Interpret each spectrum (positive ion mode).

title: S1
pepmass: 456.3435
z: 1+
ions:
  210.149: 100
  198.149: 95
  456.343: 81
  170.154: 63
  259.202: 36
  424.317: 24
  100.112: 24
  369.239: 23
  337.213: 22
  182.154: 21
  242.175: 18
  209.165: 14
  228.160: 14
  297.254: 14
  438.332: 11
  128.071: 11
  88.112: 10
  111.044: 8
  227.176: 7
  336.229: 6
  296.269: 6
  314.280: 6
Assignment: Likely formula C24H45N3O5 ([M+H]+, ion C24H46N3O5+). RT = 7.3 min.
Peak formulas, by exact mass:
- 88.112 = C5H14N+
- 100.112 = C6H14N+
- 111.044 = C6H7O2+
- 128.071 = C6H10NO2+
- 170.154 = C10H20NO+
- 182.154 = C11H20NO+
- 198.149 = C11H20NO2+
- 209.165 = C12H21N2O+
- 210.149 = C12H20NO2+
- 227.176 = C12H23N2O2+
- 228.160 = C12H22NO3+
- 242.175 = C13H24NO3+
- 259.202 = C13H27N2O3+
- 296.269 = C17H34N3O+
- 297.254 = C17H33N2O2+
- 314.280 = C17H36N3O2+
- 369.239 = C19H33N2O5+ loss of C5H13N
- 424.317 = C23H42N3O4+ loss of CH4O
- 438.332 = C24H44N3O4+ loss of H2O
- 456.343 = C24H46N3O5+ precursor

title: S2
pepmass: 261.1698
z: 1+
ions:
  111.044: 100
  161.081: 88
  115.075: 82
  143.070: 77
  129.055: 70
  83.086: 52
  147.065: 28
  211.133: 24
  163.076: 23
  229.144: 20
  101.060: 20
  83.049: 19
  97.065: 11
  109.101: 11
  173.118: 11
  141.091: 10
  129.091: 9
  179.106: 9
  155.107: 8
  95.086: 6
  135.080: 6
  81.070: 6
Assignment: Likely formula C13H24O5 ([M+H]+, ion C13H25O5+). RT = 7.3 min.
Candidates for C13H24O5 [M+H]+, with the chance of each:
- 6-O-(6-hydroxyhexyl) 1-O-methyl hexanedioate, COC(=O)CCCCC(=O)OCCCCCCO 45%
- O=C(O)CCCCCC(=O)OCCCCCCO (in silico) 6%
- something else 49%
Peak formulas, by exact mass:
- 81.070 = C6H9+
- 83.049 = C5H7O+
- 83.086 = C6H11+
- 95.086 = C7H11+
- 97.065 = C6H9O+
- 101.060 = C5H9O2+
- 109.101 = C8H13+
- 111.044 = C6H7O2+
- 115.075 = C6H11O2+
- 129.055 = C6H9O3+
- 129.091 = C7H13O2+
- 135.080 = C9H11O+
- 141.091 = C8H13O2+
- 143.070 = C7H11O3+
- 147.065 = C6H11O4+
- 155.107 = C9H15O2+
- 161.081 = C7H13O4+
- 163.076 = C10H11O2+ loss of C3H14O3
- 173.118 = C9H17O3+ loss of C4H8O2
- 211.133 = C12H19O3+ loss of CH6O2
- 229.144 = C12H21O4+ loss of CH4O

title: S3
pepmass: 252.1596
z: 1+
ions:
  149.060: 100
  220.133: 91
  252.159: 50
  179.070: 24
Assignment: Likely formula C14H21NO3 ([M+H]+, ion C14H22NO3+). Likely class: Benzene and substituted derivatives. RT = 7.3 min.
Candidates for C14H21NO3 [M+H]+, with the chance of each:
- CCN(CC)C(=O)c1cccc(C(OC)OC)c1 (in silico) 14%
- N,N-diethyl-4-methoxy-3-(methoxymethyl)benzamide, CCN(CC)C(=O)c1ccc(OC)c(COC)c1 4%
- something else 82%
Peak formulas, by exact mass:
- 149.060 = C9H9O2+
- 179.070 = C10H11O3+ loss of C4H11N
- 220.133 = C13H18NO2+ loss of CH4O
- 252.159 = C14H22NO3+ precursor

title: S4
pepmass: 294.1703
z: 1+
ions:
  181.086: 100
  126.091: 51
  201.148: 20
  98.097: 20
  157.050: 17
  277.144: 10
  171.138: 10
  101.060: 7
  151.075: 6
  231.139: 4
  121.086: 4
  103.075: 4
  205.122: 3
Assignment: Composition C16H24NO4+; not identified further. RT = 7.3 min.
Peak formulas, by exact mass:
- 98.097 = C6H12N+
- 101.060 = C5H9O2+
- 121.086 = C5H13O3+
- 126.091 = C7H12NO+
- 151.075 = C9H11O2+
- 157.050 = C7H9O4+
- 171.138 = C10H19O2+
- 181.086 = C10H13O3+
- 201.148 = C11H21O3+ loss of C5H3NO
- 231.139 = C15H19O2+ loss of CH5NO2
- 277.144 = C16H21O4+ loss of NH3

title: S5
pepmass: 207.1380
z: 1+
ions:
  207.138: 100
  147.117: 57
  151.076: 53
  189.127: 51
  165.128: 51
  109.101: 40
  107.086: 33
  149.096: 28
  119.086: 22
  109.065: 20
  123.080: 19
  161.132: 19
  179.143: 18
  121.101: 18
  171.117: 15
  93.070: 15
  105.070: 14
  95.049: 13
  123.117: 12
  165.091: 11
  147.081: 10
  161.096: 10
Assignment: Composition C13H19O2+; not identified further. RT = 7.4 min.
Peak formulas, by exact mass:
- 93.070 = C7H9+
- 95.049 = C6H7O+
- 105.070 = C8H9+
- 107.086 = C8H11+
- 109.065 = C7H9O+ loss of C6H10O
- 109.101 = C8H13+ loss of C5H6O2
- 119.086 = C9H11+ loss of C4H8O2
- 121.101 = C9H13+ loss of C4H6O2
- 123.080 = C8H11O+ loss of C5H8O
- 123.117 = C9H15+ loss of C4H4O2
- 147.081 = C10H11O+ loss of C3H8O
- 147.117 = C11H15+ loss of C2H4O2
- 149.096 = C10H13O+ loss of C3H6O
- 151.076 = C9H11O2+ loss of C4H8
- 161.096 = C11H13O+ loss of C2H6O
- 161.132 = C12H17+ loss of CH2O2
- 165.091 = C10H13O2+ loss of C3H6
- 165.128 = C11H17O+ loss of C2H2O
- 171.117 = C13H15+ loss of 2 H2O
- 179.143 = C12H19O+ loss of CO
- 189.127 = C13H17O+ loss of H2O
- 207.138 = C13H19O2+ precursor

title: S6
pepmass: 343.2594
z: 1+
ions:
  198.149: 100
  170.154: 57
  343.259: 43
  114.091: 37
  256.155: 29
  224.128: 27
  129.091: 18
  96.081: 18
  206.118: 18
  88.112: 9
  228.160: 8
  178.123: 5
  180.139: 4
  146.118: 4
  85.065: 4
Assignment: Likely formula C18H34N2O4 ([M+H]+, ion C18H35N2O4+). RT = 7.4 min.
Candidates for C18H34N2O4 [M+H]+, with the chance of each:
- CCCCCNC(=O)CCCCC(=O)NCCCCCC(=O)OC (in silico) 18%
- something else 82%
Peak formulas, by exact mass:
- 88.112 = C5H14N+
- 96.081 = C6H10N+
- 114.091 = C6H12NO+
- 129.091 = C7H13O2+
- 170.154 = C10H20NO+
- 178.123 = C11H16NO+
- 180.139 = C11H18NO+
- 198.149 = C11H20NO2+
- 228.160 = C12H22NO3+
- 256.155 = C13H22NO4+ loss of C5H13N
- 343.259 = C18H35N2O4+ precursor

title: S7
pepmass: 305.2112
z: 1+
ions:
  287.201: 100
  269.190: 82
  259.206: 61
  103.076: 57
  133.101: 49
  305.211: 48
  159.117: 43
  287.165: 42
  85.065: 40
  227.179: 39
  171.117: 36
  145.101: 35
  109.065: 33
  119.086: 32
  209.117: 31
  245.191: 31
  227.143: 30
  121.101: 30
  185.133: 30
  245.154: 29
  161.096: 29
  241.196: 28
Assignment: Composition C19H29O3+; not identified further. RT = 7.4 min.
Peak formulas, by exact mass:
- 85.065 = C5H9O+
- 103.076 = C5H11O2+
- 109.065 = C7H9O+
- 119.086 = C9H11+
- 121.101 = C9H13+
- 133.101 = C10H13+
- 145.101 = C11H13+
- 159.117 = C12H15+
- 161.096 = C11H13O+
- 171.117 = C13H15+
- 185.133 = C14H17+
- 209.117 = C12H17O3+ loss of C7H12
- 227.143 = C16H19O+ loss of C3H10O2
- 227.179 = C17H23+ loss of C2H6O3
- 241.196 = C18H25+ loss of CH2O2 + H2O
- 245.154 = C16H21O2+ loss of C3H8O
- 245.191 = C17H25O+ loss of C2H4O2
- 259.206 = C18H27O+ loss of CH2O2
- 269.190 = C19H25O+ loss of 2 H2O
- 287.201 = C19H27O2+ loss of H2O
- 305.211 = C19H29O3+ precursor

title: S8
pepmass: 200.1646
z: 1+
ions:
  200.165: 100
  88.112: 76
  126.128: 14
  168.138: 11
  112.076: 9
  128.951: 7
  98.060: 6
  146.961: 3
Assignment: Composition C11H22NO2+; not identified further. RT = 7.4 min.
Peak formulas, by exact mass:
- 88.112 = C5H14N+
- 98.060 = C5H8NO+
- 112.076 = C6H10NO+ loss of C5H12O
- 126.128 = C8H16N+ loss of C3H6O2
- 168.138 = C10H18NO+ loss of CH4O
- 200.165 = C11H22NO2+ precursor

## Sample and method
Source given for the study: environmental samples
Mass spectrometer: Q Exactive
Material: reef water dissolved organic matter
Setting: coral reef
Dataset: Moorea2021 Diel PearlJam Recharge
